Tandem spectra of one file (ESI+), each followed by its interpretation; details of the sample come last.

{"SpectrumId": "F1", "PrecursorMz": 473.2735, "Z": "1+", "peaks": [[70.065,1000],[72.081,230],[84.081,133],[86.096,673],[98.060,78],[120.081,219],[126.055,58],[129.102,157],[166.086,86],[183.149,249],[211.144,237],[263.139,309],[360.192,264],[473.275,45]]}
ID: Ion C25H37N4O5+, likely [M+H]+ of C25H36N4O5; structure open. Class: Polypeptides. Confidence 0.98. Retention 192 s.
Chance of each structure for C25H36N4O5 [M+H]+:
CCC(C)C(N)C(=O)N1CCCC1C(=O)N1CCCC1C(=O)NC(Cc1ccccc1)C(=O)O (in silico) (12%)
CC(C)CC(N)C(=O)N1CCCC1C(=O)N1CCCC1C(=O)NC(Cc1ccccc1)C(=O)O (in silico) (6%)
none of these (82%)
Peaks:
473.275 precursor
360.192 C19H26N3O4+
263.139 C14H19N2O3+
211.144 C11H19N2O2+
183.149 C10H19N2O+
166.086 C9H12NO2+
129.102 C6H13N2O+
126.055 C6H8NO2+
120.081 C8H10N+
98.060 C5H8NO+
86.096 C5H12N+
84.081 C5H10N+
72.081 C4H10N+
70.065 C4H8N+

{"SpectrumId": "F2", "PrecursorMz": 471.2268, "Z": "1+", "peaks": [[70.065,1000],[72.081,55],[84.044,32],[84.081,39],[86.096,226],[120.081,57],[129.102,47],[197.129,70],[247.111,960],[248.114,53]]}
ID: Ion formula C21H35N4O6S+; adduct and structure open. Class: Polypeptides. Confidence 0.99. Retention 196 s.
Peaks:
197.129 C10H17N2O2+
129.102 C6H13N2O+
120.081 C8H10N+
86.096 C5H12N+
72.081 C4H10N+
70.065 C4H8N+

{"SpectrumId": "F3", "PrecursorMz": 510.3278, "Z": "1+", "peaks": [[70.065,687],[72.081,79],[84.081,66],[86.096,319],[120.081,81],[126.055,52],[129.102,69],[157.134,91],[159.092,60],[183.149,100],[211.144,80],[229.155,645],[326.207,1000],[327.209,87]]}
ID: Ion C25H44N5O6+, likely [M+H]+ of C25H43N5O6; structure open. Class: Polypeptides. Confidence 0.98. Retention 196 s.
Peaks:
326.207 C16H28N3O4+
229.155 C11H21N2O3+
211.144 C11H19N2O2+
183.149 C10H19N2O+
159.092 C10H11N2+
157.134 C8H17N2O+
129.102 C6H13N2O+
126.055 C6H8NO2+
120.081 C8H10N+
86.096 C5H12N+
84.081 C5H10N+
72.081 C4H10N+
70.065 C4H8N+

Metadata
Study organism: Homo sapiens
Mass spectrometer: Q Exactive
Preparation in this study: Thermo Q Exactive, C18 reversed-phase UHPLC, positive polarity data-dependent LC-MS/MS.
Product: Abbott Total Comfort
Method: C18 RP-UHPLC, positive mode, Q Exactive
Material: baby formula
Data set: FOOD Project - Baby Formula
Repository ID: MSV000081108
